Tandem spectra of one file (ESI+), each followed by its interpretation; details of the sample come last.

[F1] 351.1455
1. 173.0972 61% (C12H13O+ loss of C6H10O6)
2. 185.0975 60% (C13H13O+ loss of C5H10O6)
3. 203.1080 65% (C13H15O2+ loss of C5H8O5)
4. 227.1086 68% (C15H15O2+ loss of C3H8O5)
5. 231.1029 69% (C14H15O3+ loss of C4H8O4)
6. 245.1188 84% (C15H17O3+ loss of C3H6O4)
7. 273.1146 75% (C16H17O4+ loss of C2H6O3)
8. 279.9481 72%
9. 287.1301 69% (C17H19O4+ loss of CH2O2 + H2O)
10. 291.1259 59% (C16H19O5+ loss of C2H4O2)
11. 305.1404 72% (C17H21O5+ loss of CH2O2)
12. 333.1356 82% (C18H21O6+ loss of H2O)
13. 333.1724 70%
14. 351.1472 100% (C18H23O7+ precursor)
-> Ion formula C18H23O7+; adduct and structure open. (p = 1.00). Observed at 6.4 min.

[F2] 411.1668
1. 83.0505 75% (C5H7O+)
2. 109.0661 62% (C7H9O+)
3. 119.0867 69% (C9H11+)
4. 173.0974 70% (C12H13O+)
5. 227.1085 69% (C15H15O2+ loss of C5H12O7)
6. 229.1237 64% (C15H17O2+ loss of C5H10O7)
7. 231.1026 66% (C14H15O3+ loss of C6H12O6)
8. 245.1186 69% (C15H17O3+ loss of C5H10O6)
9. 255.1039 62%
10. 273.1145 87% (C16H17O4+ loss of C4H10O5)
11. 287.1301 77% (C17H19O4+ loss of C3H8O5)
12. 315.1250 75% (C18H19O5+ loss of C2H8O4)
13. 333.1360 100% (C18H21O6+ loss of C2H6O3)
14. 375.1432 62%
-> C20H27O9+; most likely C20H26O9 as [M+H]+. No structure assigned. (p = 0.94). Observed at 6.5 min.

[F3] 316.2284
1. 81.0712 1% (C6H9+)
2. 93.0711 1% (C7H9+)
3. 95.0868 1% (C7H11+)
4. 107.0868 1% (C8H11+)
5. 109.0660 1% (C7H9O+)
6. 119.0867 1% (C9H11+ loss of C11H19NO2)
7. 123.0815 1%
8. 157.1024 1% (C12H13+ loss of C8H17NO2)
9. 214.1603 7% (C15H20N+ loss of C5H10O2)
10. 229.1841 15% (C16H23N+•)
11. 230.1876 2%
12. 257.1181 1%
13. 271.1348 1%
14. 316.2294 100% (C20H30NO2+ precursor)
-> Ion formula C20H30NO2+; adduct and structure open. (p = 0.91). Observed at 6.4 min.

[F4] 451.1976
1. 81.0712 83% (C6H9+)
2. 83.0505 93% (C5H7O+)
3. 95.0503 90% (C6H7O+)
4. 107.0869 96% (C8H11+)
5. 109.0661 100% (C7H9O+)
6. 119.0868 80% (C9H11+)
7. 123.0816 83%
8. 135.0815 87%
9. 173.0970 76% (C12H13O+)
10. 189.0924 75% (C12H13O2+)
11. 215.1084 73% (C14H15O2+)
12. 313.1457 73% (C19H21O4+ loss of C4H10O5)
13. 327.1255 73%
14. 433.1964 74%
-> Ion formula C23H31O9+; adduct and structure open. (p = 1.00). Observed at 6.3 min.

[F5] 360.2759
1. 69.0713 9% (C5H9+)
2. 81.0713 13% (C6H9+)
3. 95.0869 61% (C7H11+)
4. 98.0614 9% (C5H8NO+)
5. 98.0977 22% (C6H12N+)
6. 107.0868 9% (C8H11+)
7. 112.1133 13% (C7H14N+)
8. 123.0816 36%
9. 140.1081 55% (C8H14NO+)
10. 155.1078 30% (C9H15O2+)
11. 158.1189 23% (C8H16NO2+)
12. 172.1345 100% (C9H18NO2+ loss of C10H20O3)
13. 190.1452 33% (C9H20NO3+ loss of C10H18O2)
14. 342.2669 14% (C19H36NO4+ loss of H2O)
-> C19H38NO5+; most likely C19H37NO5 as [M+H]+. No structure assigned. (p = 0.98). Observed at 6.3 min.

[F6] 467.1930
1. 83.0506 98% (C5H7O+)
2. 95.0505 73% (C6H7O+)
3. 107.0868 81% (C8H11+)
4. 109.0661 100% (C7H9O+)
5. 111.0453 69% (C6H7O2+)
6. 119.0868 74% (C9H11+)
7. 123.0816 77%
8. 125.0609 67% (C7H9O2+)
9. 135.0815 75%
10. 163.0762 73% (C10H11O2+)
11. 227.1087 72% (C15H15O2+)
12. 311.1299 75%
13. 371.1517 80% (C21H23O6+ loss of C2H8O4)
14. 389.1657 80%
-> Ion formula C23H31O10+; adduct and structure open. (p = 0.99). Observed at 6.4 min.

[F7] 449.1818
1. 81.0712 63% (C6H9+)
2. 83.0505 84% (C5H7O+)
3. 95.0504 78% (C6H7O+)
4. 107.0868 71% (C8H11+)
5. 109.0661 100% (C7H9O+)
6. 119.0867 69% (C9H11+)
7. 121.0660 64% (C8H9O+)
8. 123.0814 70%
9. 125.0608 64% (C7H9O2+)
10. 135.0817 78%
11. 325.1451 71% (C20H21O4+ loss of C3H8O5)
12. 371.1525 78% (C21H23O6+ loss of C2H6O3)
13. 431.1731 75% (C23H27O8+ loss of H2O)
14. 449.1817 87% (C23H29O9+ precursor)
-> C23H29O9+; most likely C23H28O9 as [M+H]+. No structure assigned. (p = 0.83). Observed at 6.3 min.

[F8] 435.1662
1. 83.0504 78% (C5H7O+)
2. 95.0505 68% (C6H7O+)
3. 95.0868 73% (C7H11+)
4. 107.0868 74% (C8H11+)
5. 109.0660 86% (C7H9O+)
6. 119.0869 78% (C9H11+)
7. 135.0816 81%
8. 283.1359 69% (C18H19O3+ loss of C4H8O6)
9. 311.1307 85% (C19H19O4+ loss of C3H8O5)
10. 329.1423 75% (C19H21O5+ loss of C3H6O4)
11. 357.1348 90% (C20H21O6+ loss of C2H6O3)
12. 375.1442 71%
13. 417.1505 81%
14. 435.1692 100% (C22H27O9+ precursor)
-> C22H27O9+; most likely C22H26O9 as [M+H]+. No structure assigned. (p = 0.92). Observed at 6.3 min.

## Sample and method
Listed for the study as a whole: Synechococcus, environmental samples
MS platform: Q Exactive
Material: marine DOM
Method: Pos mode, MS2
Project: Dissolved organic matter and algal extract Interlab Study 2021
